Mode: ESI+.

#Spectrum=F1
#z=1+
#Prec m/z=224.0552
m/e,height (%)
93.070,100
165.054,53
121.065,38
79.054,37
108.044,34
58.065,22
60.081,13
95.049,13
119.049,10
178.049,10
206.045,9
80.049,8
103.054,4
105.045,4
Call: Tentative composition C10H10NO5+. Another ion of the same compound would help confirm this. RT 118 s.
Fragment ions: m/z 79.054 C6H7+ (loss of C4H3NO5) | m/z 80.049 C5H6N+ (loss of C5H4O5) | m/z 93.070 C7H9+ (loss of C3HNO5) | m/z 95.049 C6H7O+ (loss of C4H3NO4) | m/z 103.054 C8H7+ (loss of C2H3NO5) | m/z 108.044 C6H6NO+ (loss of C4H4O4) | m/z 119.049 C8H7O+ (loss of C2H3NO4) | m/z 121.065 C8H9O+ (loss of C2HNO4) | m/z 165.054 C9H9O3+ (loss of CHNO2) | m/z 178.049 C9H8NO3+ (loss of CH2O2) | m/z 206.045 C10H8NO4+ (loss of H2O)

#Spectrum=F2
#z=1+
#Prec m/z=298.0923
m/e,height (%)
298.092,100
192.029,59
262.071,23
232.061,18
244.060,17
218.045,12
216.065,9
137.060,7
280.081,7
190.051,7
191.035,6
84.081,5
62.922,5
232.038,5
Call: Ion C13H16NO7+, likely [M+H]+ of C13H15NO7; structure open. RT 125 s.
Fragment ions: m/z 84.081 C5H10N+ | m/z 137.060 C8H9O2+ (loss of C5H7NO5) | m/z 191.035 C10H7O4+ (loss of C3H9NO3) | m/z 192.029 C9H6NO4+ (loss of C4H10O3) | m/z 216.065 C12H10NO3+ (loss of CH6O4) | m/z 218.045 C11H8NO4+ (loss of C2H8O3) | m/z 232.061 C12H10NO4+ (loss of CH6O3) | m/z 244.060 C13H10NO4+ (loss of 3 H2O) | m/z 262.071 C13H12NO5+ (loss of 2 H2O) | m/z 280.081 C13H14NO6+ (loss of H2O) | m/z 298.092 C13H16NO7+ precursor

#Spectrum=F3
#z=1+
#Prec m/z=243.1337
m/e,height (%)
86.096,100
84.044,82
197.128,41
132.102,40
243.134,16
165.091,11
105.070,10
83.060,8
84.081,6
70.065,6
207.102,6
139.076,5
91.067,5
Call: Composition C11H19N2O4+; not identified further. Class: Carboxylic acids and derivatives. RT 133 s.
Fragment ions: m/z 70.065 C4H8N+ (loss of C7H11NO4) | m/z 83.060 C4H7N2+ (loss of C7H12O4) | m/z 84.044 C4H6NO+ (loss of C7H13NO3) | m/z 84.081 C5H10N+ (loss of C6H9NO4) | m/z 86.096 C5H12N+ (loss of C6H7NO4) | m/z 105.070 C8H9+ (loss of C3H10N2O4) | m/z 132.102 C6H14NO2+ (loss of C5H5NO2) | m/z 139.076 C8H11O2+ (loss of C3H8N2O2) | m/z 165.091 C10H13O2+ (loss of CH6N2O2) | m/z 197.128 C10H17N2O2+ (loss of CH2O2) | m/z 243.134 C11H19N2O4+ precursor

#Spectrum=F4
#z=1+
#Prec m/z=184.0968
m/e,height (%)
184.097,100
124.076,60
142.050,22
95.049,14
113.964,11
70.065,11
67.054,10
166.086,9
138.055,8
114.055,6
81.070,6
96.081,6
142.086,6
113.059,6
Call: Composition C9H14NO3+; not identified further. RT 136 s.
Fragment ions: m/z 67.054 C5H7+ (loss of C4H7NO3) | m/z 70.065 C4H8N+ (loss of C5H6O3) | m/z 81.070 C6H9+ (loss of C3H5NO3) | m/z 95.049 C6H7O+ (loss of C3H7NO2) | m/z 96.081 C6H10N+ (loss of C3H4O3) | m/z 113.059 C6H9O2+ (loss of C3H5NO) | m/z 114.055 C5H8NO2+ (loss of C4H6O) | m/z 124.076 C7H10NO+ (loss of C2H4O2) | m/z 138.055 C7H8NO2+ (loss of C2H6O) | m/z 142.050 C6H8NO3+ (loss of C3H6) | m/z 142.086 C7H12NO2+ (loss of C2H2O) | m/z 166.086 C9H12NO2+ (loss of H2O) | m/z 184.097 C9H14NO3+ precursor

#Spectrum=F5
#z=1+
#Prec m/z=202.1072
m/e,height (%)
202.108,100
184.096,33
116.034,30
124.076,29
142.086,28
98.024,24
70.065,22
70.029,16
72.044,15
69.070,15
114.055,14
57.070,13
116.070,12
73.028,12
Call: Composition C9H16NO4+; not identified further. RT 137 s.
Fragment ions: m/z 57.070 C4H9+ (loss of C5H7NO4) | m/z 69.070 C5H9+ (loss of C4H7NO4) | m/z 70.029 C3H4NO+ (loss of C6H12O3) | m/z 70.065 C4H8N+ (loss of C5H8O4) | m/z 72.044 C3H6NO+ (loss of C6H10O3) | m/z 73.028 C3H5O2+ (loss of C6H11NO2) | m/z 98.024 C4H4NO2+ (loss of C5H12O2) | m/z 114.055 C5H8NO2+ (loss of C4H8O2) | m/z 116.034 C4H6NO3+ (loss of C5H10O) | m/z 116.070 C5H10NO2+ (loss of C4H6O2) | m/z 124.076 C7H10NO+ (loss of C2H6O3) | m/z 142.086 C7H12NO2+ (loss of C2H4O2) | m/z 184.096 C9H14NO3+ (loss of H2O) | m/z 202.108 C9H16NO4+ precursor

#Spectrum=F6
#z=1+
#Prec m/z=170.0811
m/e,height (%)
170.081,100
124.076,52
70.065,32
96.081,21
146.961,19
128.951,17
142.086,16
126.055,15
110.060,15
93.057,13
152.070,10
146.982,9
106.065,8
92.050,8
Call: Composition C8H12NO3+; not identified further. Possibly formed in the source. RT 137 s.
Fragment ions: m/z 70.065 C4H8N+ (loss of C4H4O3) | m/z 92.050 C6H6N+ (loss of C2H6O3) | m/z 93.057 C6H7N+• | m/z 96.081 C6H10N+ (loss of C2H2O3) | m/z 106.065 C7H8N+ (loss of CH2O2 + H2O) | m/z 110.060 C6H8NO+ (loss of C2H4O2) | m/z 124.076 C7H10NO+ (loss of CH2O2) | m/z 126.055 C6H8NO2+ (loss of C2H4O) | m/z 142.086 C7H12NO2+ (loss of CO) | m/z 152.070 C8H10NO2+ (loss of H2O) | m/z 170.081 C8H12NO3+ precursor

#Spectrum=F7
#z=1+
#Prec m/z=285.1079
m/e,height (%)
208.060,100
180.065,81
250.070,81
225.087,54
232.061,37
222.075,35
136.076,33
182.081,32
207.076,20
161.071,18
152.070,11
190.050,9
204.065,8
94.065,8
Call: Composition C12H17N2O6+; not identified further. RT 150 s.
Fragment ions: m/z 94.065 C6H8N+ (loss of C6H9NO6) | m/z 136.076 C8H10NO+ (loss of C4H7NO5) | m/z 152.070 C8H10NO2+ (loss of C4H7NO4) | m/z 161.071 C9H9N2O+ (loss of C3H8O5) | m/z 180.065 C9H10NO3+ (loss of C3H7NO3) | m/z 182.081 C9H12NO3+ (loss of C3H5NO3) | m/z 190.050 C10H8NO3+ (loss of C2H9NO3) | m/z 204.065 C11H10NO3+ (loss of CH7NO3) | m/z 207.076 C10H11N2O3+ (loss of C2H6O3) | m/z 208.060 C10H10NO4+ (loss of C2H7NO2) | m/z 222.075 C11H12NO4+ (loss of CH5NO2) | m/z 225.087 C10H13N2O4+ (loss of C2H4O2) | m/z 232.061 C12H10NO4+ (loss of 2 H2O + NH3) | m/z 250.070 C12H12NO5+ (loss of H2O + NH3)

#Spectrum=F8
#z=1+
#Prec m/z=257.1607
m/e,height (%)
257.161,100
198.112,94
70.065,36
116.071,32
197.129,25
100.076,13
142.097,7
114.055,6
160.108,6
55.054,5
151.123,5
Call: Ion C11H21N4O3+, likely [M+H]+ of C11H20N4O3; structure open. RT 157 s.
Fragment ions: m/z 55.054 C4H7+ | m/z 70.065 C4H8N+ (loss of C7H13N3O3) | m/z 100.076 C5H10NO+ (loss of C6H11N3O2) | m/z 114.055 C5H8NO2+ (loss of C6H13N3O) | m/z 116.071 C5H10NO2+ (loss of C6H11N3O) | m/z 142.097 C6H12N3O+ (loss of C5H9NO2) | m/z 151.123 C9H15N2+ (loss of C2H6N2O3) | m/z 160.108 C6H14N3O2+ (loss of C5H7NO) | m/z 197.129 C10H17N2O2+ (loss of CH4N2O) | m/z 198.112 C10H16NO3+ (loss of CH5N3) | m/z 257.161 C11H21N4O3+ precursor
Possible structures for C11H20N4O3 [M+H]+ (probability): N=C(N)NCCCCC(=O)N1CCCC1C(=O)O (in silico), p=20% | something else, p=80%

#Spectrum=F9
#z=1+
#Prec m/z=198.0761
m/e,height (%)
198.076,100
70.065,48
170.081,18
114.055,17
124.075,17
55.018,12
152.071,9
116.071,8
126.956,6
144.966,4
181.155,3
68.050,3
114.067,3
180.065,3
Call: Composition C9H12NO4+; not identified further. RT 160 s.
Fragment ions: m/z 55.018 C3H3O+ (loss of C6H9NO3) | m/z 68.050 C4H6N+ (loss of C5H6O4) | m/z 70.065 C4H8N+ (loss of C5H4O4) | m/z 114.055 C5H8NO2+ (loss of C4H4O2) | m/z 116.071 C5H10NO2+ (loss of C4H2O2) | m/z 124.075 C7H10NO+ (loss of C2H2O3) | m/z 152.071 C8H10NO2+ (loss of CH2O2) | m/z 170.081 C8H12NO3+ (loss of CO) | m/z 180.065 C9H10NO3+ (loss of H2O) | m/z 198.076 C9H12NO4+ precursor

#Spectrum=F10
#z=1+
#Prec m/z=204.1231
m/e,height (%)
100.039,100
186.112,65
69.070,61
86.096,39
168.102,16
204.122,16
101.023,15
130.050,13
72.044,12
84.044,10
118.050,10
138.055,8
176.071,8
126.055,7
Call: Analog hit: 2-(3-carboxypropanoylamino)-3-methylpentanoic acid | CCC(C)C(NC(=O)CCC(=O)O)C(=O)O | [M+H]+ | delta -27.9949 | -CO. 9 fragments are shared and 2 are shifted. So [M+H]+ of C9H17NO4. The scaffold is a hypothesis. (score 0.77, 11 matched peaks). RT 164 s.
Fragment ions: m/z 69.070 C5H9+ (loss of C4H9NO4) | m/z 72.044 C3H6NO+ (loss of C6H12O3) | m/z 84.044 C4H6NO+ (loss of C5H12O3) | m/z 86.096 C5H12N+ (loss of C4H6O4) | m/z 100.039 C4H6NO2+ (loss of C5H12O2) | m/z 101.023 C4H5O3+ (loss of C5H13NO) | m/z 118.050 C4H8NO3+ (loss of C5H10O) | m/z 126.055 C6H8NO2+ (loss of C3H10O2) | m/z 168.102 C9H14NO2+ (loss of 2 H2O) | m/z 186.112 C9H16NO3+ (loss of H2O) | m/z 204.122 C9H18NO4+ precursor

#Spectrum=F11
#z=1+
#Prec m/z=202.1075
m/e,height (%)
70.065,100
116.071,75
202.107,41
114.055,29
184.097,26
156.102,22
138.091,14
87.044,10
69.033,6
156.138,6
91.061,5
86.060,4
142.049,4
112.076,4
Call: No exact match. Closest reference: 3-hydroxybutyroyl 2-aminopentanoic acid, CCCC(NC(=O)CC(C)O)C(=O)O ([M+H]+ 204.1230), shifted by -2.0157 (-H2). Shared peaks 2, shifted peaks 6. So [M+H]+ of C9H15NO4. Reads as two fewer hydrogens (one more ring or double bond). The scaffold is a hypothesis. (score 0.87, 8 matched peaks). RT 166 s.
Fragment ions: m/z 69.033 C4H5O+ (loss of C5H11NO3) | m/z 70.065 C4H8N+ (loss of C5H8O4) | m/z 87.044 C4H7O2+ (loss of C5H9NO2) | m/z 114.055 C5H8NO2+ (loss of C4H8O2) | m/z 116.071 C5H10NO2+ (loss of C4H6O2) | m/z 138.091 C8H12NO+ (loss of CH2O2 + H2O) | m/z 156.102 C8H14NO2+ (loss of CH2O2) | m/z 184.097 C9H14NO3+ (loss of H2O) | m/z 202.107 C9H16NO4+ precursor

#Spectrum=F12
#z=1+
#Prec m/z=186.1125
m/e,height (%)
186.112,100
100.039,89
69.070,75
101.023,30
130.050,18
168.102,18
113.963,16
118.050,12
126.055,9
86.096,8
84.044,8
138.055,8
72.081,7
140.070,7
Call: Composition C9H16NO3+; not identified further. RT 167 s.
Fragment ions: m/z 69.070 C5H9+ (loss of C4H7NO3) | m/z 72.081 C4H10N+ (loss of C5H6O3) | m/z 84.044 C4H6NO+ (loss of C5H10O2) | m/z 86.096 C5H12N+ (loss of C4H4O3) | m/z 100.039 C4H6NO2+ (loss of C5H10O) | m/z 101.023 C4H5O3+ (loss of C5H11N) | m/z 118.050 C4H8NO3+ (loss of C5H8) | m/z 126.055 C6H8NO2+ (loss of C3H8O) | m/z 130.050 C5H8NO3+ (loss of C4H8) | m/z 138.055 C7H8NO2+ (loss of C2H8O) | m/z 140.070 C7H10NO2+ (loss of C2H6O) | m/z 168.102 C9H14NO2+ (loss of H2O) | m/z 186.112 C9H16NO3+ precursor

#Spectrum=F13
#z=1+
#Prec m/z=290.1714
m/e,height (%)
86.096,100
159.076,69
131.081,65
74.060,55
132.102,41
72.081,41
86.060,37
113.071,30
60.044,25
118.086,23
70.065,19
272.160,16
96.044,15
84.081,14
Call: Ion C12H24N3O5+, likely [M+H]+ of C12H23N3O5; structure open. RT 173 s.
Fragment ions: m/z 60.044 C2H6NO+ | m/z 70.065 C4H8N+ | m/z 72.081 C4H10N+ | m/z 74.060 C3H8NO+ | m/z 84.081 C5H10N+ | m/z 86.060 C4H8NO+ | m/z 86.096 C5H12N+ | m/z 96.044 C5H6NO+ (loss of C7H18N2O4) | m/z 113.071 C5H9N2O+ (loss of C7H15NO4) | m/z 118.086 C5H12NO2+ (loss of C7H12N2O3) | m/z 131.081 C5H11N2O2+ (loss of C7H13NO3) | m/z 132.102 C6H14NO2+ (loss of C6H10N2O3) | m/z 159.076 C6H11N2O3+ (loss of C6H13NO2) | m/z 272.160 C12H22N3O4+ (loss of H2O)
Possible structures for C12H23N3O5 [M+H]+ (probability): Gly-Thr-Leu, CC(C)CC(NC(=O)C(NC(=O)CN)C(C)O)C(=O)O, p=15% | Gly-Thr-Ile, CCC(C)C(NC(=O)C(NC(=O)CN)C(C)O)C(=O)O, p=3% | something else, p=82%

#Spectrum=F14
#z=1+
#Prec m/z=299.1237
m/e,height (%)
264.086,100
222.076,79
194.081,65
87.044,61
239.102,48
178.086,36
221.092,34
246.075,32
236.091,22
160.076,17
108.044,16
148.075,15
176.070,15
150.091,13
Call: Composition C13H19N2O6+; not identified further. RT 174 s.
Fragment ions: m/z 87.044 C4H7O2+ | m/z 108.044 C6H6NO+ (loss of C7H13NO5) | m/z 148.075 C9H10NO+ (loss of C4H9NO5) | m/z 150.091 C9H12NO+ (loss of C4H7NO5) | m/z 160.076 C10H10NO+ (loss of C3H9NO5) | m/z 176.070 C10H10NO2+ (loss of C3H9NO4) | m/z 178.086 C10H12NO2+ (loss of C3H7NO4) | m/z 194.081 C10H12NO3+ (loss of C3H7NO3) | m/z 221.092 C11H13N2O3+ (loss of C2H6O3) | m/z 222.076 C11H12NO4+ (loss of C2H7NO2) | m/z 236.091 C12H14NO4+ (loss of CH5NO2) | m/z 239.102 C11H15N2O4+ (loss of C2H4O2) | m/z 246.075 C13H12NO4+ (loss of 2 H2O + NH3) | m/z 264.086 C13H14NO5+ (loss of H2O + NH3)

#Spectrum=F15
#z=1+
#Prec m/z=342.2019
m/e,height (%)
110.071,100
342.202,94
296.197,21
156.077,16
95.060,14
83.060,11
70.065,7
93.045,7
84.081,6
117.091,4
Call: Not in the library, but it fragments like a known compound (CCCCCCCCCC(=O)N=C(Cc1c[nH]cn1)C(=O)O) offset by +34.0055 = +H2O2. (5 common, 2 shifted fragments) Formula C16H27N3O5, [M+H]+. Reads as two hydroxyls across a double bond. Treat the relationship as a lead only. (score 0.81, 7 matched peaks). RT 176 s.
Fragment ions: m/z 83.060 C4H7N2+ | m/z 93.045 C5H5N2+ | m/z 95.060 C5H7N2+ | m/z 110.071 C5H8N3+ | m/z 156.077 C6H10N3O2+ (loss of C10H18O3) | m/z 296.197 C15H26N3O3+ (loss of CH2O2) | m/z 342.202 C16H28N3O5+ precursor

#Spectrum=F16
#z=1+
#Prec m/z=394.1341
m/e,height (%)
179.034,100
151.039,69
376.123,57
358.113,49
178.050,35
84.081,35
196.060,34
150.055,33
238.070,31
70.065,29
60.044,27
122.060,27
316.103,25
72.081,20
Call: Composition C15H24NO11+; not identified further. RT 176 s.
Fragment ions: m/z 60.044 C2H6NO+ | m/z 70.065 C4H8N+ | m/z 72.081 C4H10N+ | m/z 84.081 C5H10N+ | m/z 122.060 C7H8NO+ | m/z 150.055 C8H8NO2+ | m/z 151.039 C8H7O3+ | m/z 178.050 C9H8NO3+ | m/z 179.034 C9H7O4+ | m/z 196.060 C9H10NO4+ (loss of C6H14O7) | m/z 316.103 C13H18NO8+ (loss of C2H6O3) | m/z 358.113 C15H20NO9+ (loss of 2 H2O) | m/z 376.123 C15H22NO10+ (loss of H2O)

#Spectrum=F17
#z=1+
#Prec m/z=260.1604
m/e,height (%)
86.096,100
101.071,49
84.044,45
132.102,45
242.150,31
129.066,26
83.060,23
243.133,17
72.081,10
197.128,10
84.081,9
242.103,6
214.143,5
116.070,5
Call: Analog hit: gamma-Glutamylleucine | CC(C)CC(NC(=O)CCC(N)C(=O)O)C(=O)O | [M+H]+ | delta -0.9840 | +HN -O. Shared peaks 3, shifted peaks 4. Formula C11H21N3O4, [M+H]+. The link is tentative. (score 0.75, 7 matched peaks). RT 178 s.
Fragment ions: m/z 83.060 C4H7N2+ (loss of C7H15NO4) | m/z 84.044 C4H6NO+ (loss of C7H16N2O3) | m/z 86.096 C5H12N+ (loss of C6H10N2O4) | m/z 101.071 C4H9N2O+ (loss of C7H13NO3) | m/z 129.066 C5H9N2O2+ (loss of C6H13NO2) | m/z 132.102 C6H14NO2+ (loss of C5H8N2O2) | m/z 197.128 C10H17N2O2+ (loss of CH5NO2) | m/z 242.150 C11H20N3O3+ (loss of H2O) | m/z 243.133 C11H19N2O4+ (loss of NH3)

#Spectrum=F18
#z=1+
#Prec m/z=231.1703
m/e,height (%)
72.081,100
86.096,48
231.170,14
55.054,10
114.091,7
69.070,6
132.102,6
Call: Ion C11H23N2O3+, likely [M+H]+ of C11H22N2O3; structure open. RT 179 s.
Fragment ions: m/z 55.054 C4H7+ (loss of C7H16N2O3) | m/z 69.070 C5H9+ (loss of C6H14N2O3) | m/z 72.081 C4H10N+ (loss of C7H13NO3) | m/z 86.096 C5H12N+ (loss of C6H11NO3) | m/z 114.091 C6H12NO+ (loss of C5H11NO2) | m/z 132.102 C6H14NO2+ (loss of C5H9NO) | m/z 231.170 C11H23N2O3+ precursor
Possible structures for C11H22N2O3 [M+H]+ (probability): Valylleucine, CC(C)CC(NC(=O)C(N)C(C)C)C(=O)O, p=15% | ValylIsoleucine, CCC(C)C(NC(=O)C(N)C(C)C)C(=O)O, p=9% | something else, p=76%

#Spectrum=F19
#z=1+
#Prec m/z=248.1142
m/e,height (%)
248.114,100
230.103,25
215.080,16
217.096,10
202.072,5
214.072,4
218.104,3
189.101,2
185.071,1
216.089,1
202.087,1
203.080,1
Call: Ion C11H14N5O2+, likely [M+H]+ of C11H13N5O2; structure open. RT 179 s.
Fragment ions: m/z 202.072 C9H8N5O+ (loss of C2H6O) | m/z 214.072 C10H8N5O+ (loss of CH6O) | m/z 215.080 C10H9N5O+• | m/z 217.096 C10H11N5O+• | m/z 218.104 C10H12N5O+ (loss of CH2O) | m/z 230.103 C11H12N5O+ (loss of H2O) | m/z 248.114 C11H14N5O2+ precursor
Possible structures for C11H13N5O2 [M+H]+ (probability): CC(CO)c1cn2c3nc[nH]c3c(=O)n(C)c2n1 (in silico), p=17% | something else, p=83%

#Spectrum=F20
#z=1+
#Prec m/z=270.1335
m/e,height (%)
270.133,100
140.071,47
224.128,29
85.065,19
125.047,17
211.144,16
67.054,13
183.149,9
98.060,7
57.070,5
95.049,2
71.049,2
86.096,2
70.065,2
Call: Ion C13H20NO5+, likely [M+H]+ of C13H19NO5; structure open. RT 179 s.
Fragment ions: m/z 57.070 C4H9+ | m/z 67.054 C5H7+ | m/z 70.065 C4H8N+ | m/z 71.049 C4H7O+ (loss of C9H13NO4) | m/z 85.065 C5H9O+ (loss of C8H11NO4) | m/z 86.096 C5H12N+ (loss of C8H8O5) | m/z 95.049 C6H7O+ (loss of C7H13NO4) | m/z 98.060 C5H8NO+ (loss of C8H12O4) | m/z 125.047 C6H7NO2+• | m/z 140.071 C7H10NO2+ (loss of C6H10O3) | m/z 224.128 C12H18NO3+ (loss of CH2O2) | m/z 270.133 C13H20NO5+ precursor

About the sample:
Species: Mus musculus
Mass spectrometer: Q Exactive
Preparation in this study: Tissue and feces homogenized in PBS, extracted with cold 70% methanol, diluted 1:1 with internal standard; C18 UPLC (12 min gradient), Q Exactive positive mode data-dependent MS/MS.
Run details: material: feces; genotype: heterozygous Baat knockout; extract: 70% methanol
Project: BAAT knockout mouse metabolome
